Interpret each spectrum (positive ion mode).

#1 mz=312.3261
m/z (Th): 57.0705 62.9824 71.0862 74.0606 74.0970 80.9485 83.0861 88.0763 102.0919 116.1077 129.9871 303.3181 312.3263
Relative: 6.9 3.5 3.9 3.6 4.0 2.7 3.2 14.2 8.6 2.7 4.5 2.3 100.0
ion: [C4H9+] - [C5H11+] [C3H8NO+] [C4H12N+] - [C6H11+] [C4H10NO+] [C5H12NO+] [C6H14NO+ (C14H28 lost)] - - [precursor]
Call: Ion C20H42NO+, likely [M+H]+ of C20H41NO; structure open. Likely class: Fatty Acyls. tR 11.8 min.

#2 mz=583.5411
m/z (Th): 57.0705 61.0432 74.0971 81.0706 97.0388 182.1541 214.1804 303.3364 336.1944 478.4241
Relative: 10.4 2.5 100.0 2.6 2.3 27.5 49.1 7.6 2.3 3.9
ion: [C4H9+] - [C4H12N+] - - [C11H20NO+] [C12H24NO2+] - - -
Call: Formula only (level 4): C35H70N2O4, [M+H]+. tR 12.0 min.

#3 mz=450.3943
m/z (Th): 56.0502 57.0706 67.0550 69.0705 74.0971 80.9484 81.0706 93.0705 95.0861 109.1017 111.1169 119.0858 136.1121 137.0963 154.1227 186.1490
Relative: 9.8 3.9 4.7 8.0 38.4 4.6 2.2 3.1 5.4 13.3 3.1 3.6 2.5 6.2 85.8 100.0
ion: [C3H6N+] - [C5H7+] [C5H9+] [C4H12N+] - - - [C7H11+] [C8H13+] - - - [C9H13O+] [C9H16NO+] [C10H20NO2+]
Call: The ion is C28H52NO3+. tR 11.6 min.

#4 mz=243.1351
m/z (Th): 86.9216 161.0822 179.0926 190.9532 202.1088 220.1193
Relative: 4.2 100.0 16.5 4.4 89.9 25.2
ion: - [C8H9N4+ (C4H6N2 lost)] - - [C10H12N5+ (C2H3N lost)] -
Call: The ion is C12H15N6+. Another ion of the same compound would help confirm this. tR 14.8 min.

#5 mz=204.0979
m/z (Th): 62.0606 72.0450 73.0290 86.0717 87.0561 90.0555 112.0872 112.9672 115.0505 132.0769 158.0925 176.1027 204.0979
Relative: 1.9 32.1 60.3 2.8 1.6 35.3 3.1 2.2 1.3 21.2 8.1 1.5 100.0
ion: - [C3H6NO+ (C4H8N2O3 lost)] [C3H5O2+ (C4H9N3O2 lost)] [C3H8N3+ (C4H6O4 lost)] - [C3H8NO2+ (C4H6N2O2 lost)] [C5H10N3+ (C2H4O4 lost)] - - [C4H10N3O2+ (C3H4O2 lost)] [C6H12N3O2+ (CH2O2 lost)] - [precursor]
Call: Best ion formula, uncertain: C7H14N3O4+. tR 13.9 min.

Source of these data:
Source given for the study: environmental samples
Instrument: Q Exactive
Study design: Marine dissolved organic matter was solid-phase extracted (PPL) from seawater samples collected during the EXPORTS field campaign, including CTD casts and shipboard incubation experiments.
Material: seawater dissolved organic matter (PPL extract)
Setting: CTD cast seawater
Method: LC-MS/MS positive mode, Q Exactive
Title: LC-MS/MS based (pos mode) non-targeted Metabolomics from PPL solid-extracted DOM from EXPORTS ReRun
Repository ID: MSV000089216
